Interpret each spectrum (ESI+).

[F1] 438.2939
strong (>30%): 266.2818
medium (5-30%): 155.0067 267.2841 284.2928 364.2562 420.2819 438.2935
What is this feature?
C21H44NO6P, seen as [M+H]+: LPE O-16:1. Double-bond position and branching are not determined. Elutes at 6.3 min.
Peak assignments: 438.2935 = C21H45NO6P+ precursor; 420.2819 = C21H43NO5P+; 364.2562 = C18H39NO4P+; 284.2928 = C18H38NO+; 266.2818 = C18H36N+

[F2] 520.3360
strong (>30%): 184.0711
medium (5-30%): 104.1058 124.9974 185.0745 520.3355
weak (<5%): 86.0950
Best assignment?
Fragments are those of a lysophosphatidylcholine. Mass fits LPC 18:2, C26H50NO7P, as [M+H]+. Elutes at 6.1 min.
Peak assignments: 520.3355 = C26H51NO7P+ precursor; 184.0711 = C5H15NO4P+; 104.1058 = C5H14NO+; 86.0950 = C5H12N+

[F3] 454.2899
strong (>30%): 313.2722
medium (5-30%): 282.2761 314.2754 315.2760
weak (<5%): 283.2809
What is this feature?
lysophosphatidylethanolamine; LPE 16:0; C21H44NO7P; [M+H]+. Elutes at 6.1 min.
Peak assignments: 282.2761 = C18H36NO+

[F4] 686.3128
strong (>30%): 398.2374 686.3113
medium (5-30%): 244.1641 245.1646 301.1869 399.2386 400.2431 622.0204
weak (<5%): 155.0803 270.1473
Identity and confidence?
Likely formula C29H47N7O10S ([M+H]+, ion C29H48N7O10S+). (p = 0.94). Elutes at 2.1 min.
Peak assignments: 686.3113 = C29H48N7O10S+ precursor; 398.2374 = C15H36N5O5S+; 301.1869 = C18H25N2O2+; 270.1473 = C10H20N7S+; 155.0803 = C7H11N2O2+
Possible structures for C29H47N7O10S [M+H]+ (probability): CSCCC(NC(C)=O)C(=O)NC(CC(=O)O)C(=O)N1CCCC1C(=O)NCC(=O)N1CCCC1C(=O)NC(CCCCN)C(=O)O (in silico) 21%; not listed 79%

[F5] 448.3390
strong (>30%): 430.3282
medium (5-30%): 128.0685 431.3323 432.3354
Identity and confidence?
Ion formula C27H46NO4+; adduct and structure open. (p = 1.00). Elutes at 4.2 min.
Peak assignments: 430.3282 = C27H44NO3+; 128.0685 = C6H10NO2+

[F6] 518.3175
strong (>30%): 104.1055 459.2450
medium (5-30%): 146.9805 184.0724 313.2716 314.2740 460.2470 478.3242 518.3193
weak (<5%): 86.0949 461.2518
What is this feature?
[M+Na]+ of LPC 16:0, C24H50NO7P. (p = 0.96). Elutes at 6.2 min.
Peak assignments: 518.3193 = C24H50NNaO7P+ precursor; 478.3242 = C24H49NO6P+; 459.2450 = C21H41NaO7P+; 146.9805 = C2H5NaO4P+; 104.1055 = C5H14NO+; 86.0949 = C5H12N+

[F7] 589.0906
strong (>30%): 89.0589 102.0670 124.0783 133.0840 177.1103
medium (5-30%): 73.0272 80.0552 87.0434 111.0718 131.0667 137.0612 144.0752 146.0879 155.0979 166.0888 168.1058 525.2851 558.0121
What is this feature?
Formula only (level 4): ion C24H17ClF3N8O5+; adduct uncertain. Elutes at 4.6 min.
Peak assignments: 144.0752 = C5H10N3O2+; 87.0434 = C4H7O2+; 73.0272 = C3H5O2+

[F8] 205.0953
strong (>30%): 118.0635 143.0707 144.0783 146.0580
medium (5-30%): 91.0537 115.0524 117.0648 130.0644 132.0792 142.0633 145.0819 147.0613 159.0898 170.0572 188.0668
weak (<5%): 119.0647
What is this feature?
[M+H]+ of Tryptophan (C11H12N2O2); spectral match. NC(Cc1c[nH]c2ccccc12)C(=O)O A positional isomer or stereoisomer could give the same spectrum. Elutes at 0.8 min.
Peak assignments: 170.0572 = C11H8NO+; 159.0898 = C10H11N2+ tryptophan immonium; 146.0580 = C9H8NO+; 144.0783 = C10H10N+; 143.0707 = C10H9N+•; 142.0633 = C10H8N+; 132.0792 = C9H10N+ (piece *Cc1c[nH]c2ccccc12); 130.0644 = C9H8N+ indolylmethyl (quinolinium); 118.0635 = C8H8N+ (piece *c1c[nH]c2ccccc12); 117.0648 = C4H9N2O2+; 115.0524 = C9H7+; 91.0537 = C7H7+

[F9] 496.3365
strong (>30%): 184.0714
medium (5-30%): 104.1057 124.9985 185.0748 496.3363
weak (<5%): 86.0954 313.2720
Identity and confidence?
[M+H]+ of LPC 16:0, C24H50NO7P (rule-based lipid annotation). Branching and the place of the chain on the backbone are not determined. Elutes at 6.2 min.
Peak assignments: 496.3363 = C24H51NO7P+ precursor; 184.0714 = C5H15NO4P+; 124.9985 = C2H6O4P+; 104.1057 = C5H14NO+; 86.0954 = C5H12N+

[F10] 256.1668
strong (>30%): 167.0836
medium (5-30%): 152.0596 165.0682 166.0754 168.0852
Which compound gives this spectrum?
Ion formula C17H22NO+; adduct and structure open. (p = 1.00). Elutes at 4.1 min.
Peak assignments: 167.0836 = C13H11+; 152.0596 = C12H8+•

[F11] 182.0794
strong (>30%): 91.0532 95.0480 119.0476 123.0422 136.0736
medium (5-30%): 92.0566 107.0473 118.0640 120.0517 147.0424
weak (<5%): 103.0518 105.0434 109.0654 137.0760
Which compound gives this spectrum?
[M+H]+, C9H11NO3, c1cc(CC(N)C(=O)O)ccc1O, Tyrosine [level 2] No standard was run, so an isomer is possible. Elutes at 0.3 min.
Peak assignments: 147.0424 = C9H7O2+; 136.0736 = C8H10NO+ tyrosine immonium; 123.0422 = C7H7O2+; 119.0476 = C8H7O+; 118.0640 = C8H8N+; 107.0473 = C7H7O+ hydroxybenzyl; 95.0480 = C6H7O+ (piece *c1ccc(O)cc1); 91.0532 = C7H7+ benzyl/tropylium

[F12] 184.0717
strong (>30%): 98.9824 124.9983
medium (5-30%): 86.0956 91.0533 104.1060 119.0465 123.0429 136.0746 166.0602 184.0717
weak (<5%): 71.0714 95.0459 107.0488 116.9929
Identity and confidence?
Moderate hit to Phosphocholine, C[N+](C)(C)CCOP(=O)([O-])O; C5H14NO4P as [M+H]+. The formula is firmer than the structure. Elutes at 0.3 min.
Peak assignments: 184.0717 = C5H15NO4P+ precursor; 166.0602 = C5H13NO3P+; 124.9983 = C2H6O4P+; 104.1060 = C5H14NO+; 98.9824 = H4O4P+; 86.0956 = C5H12N+

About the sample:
Species: Homo sapiens
Acquired on: impact
Clinical group: inflammatory bowel disease
Material: intestinal biopsy
Tags: IBD, Biopsy, GNPS, metabolomics
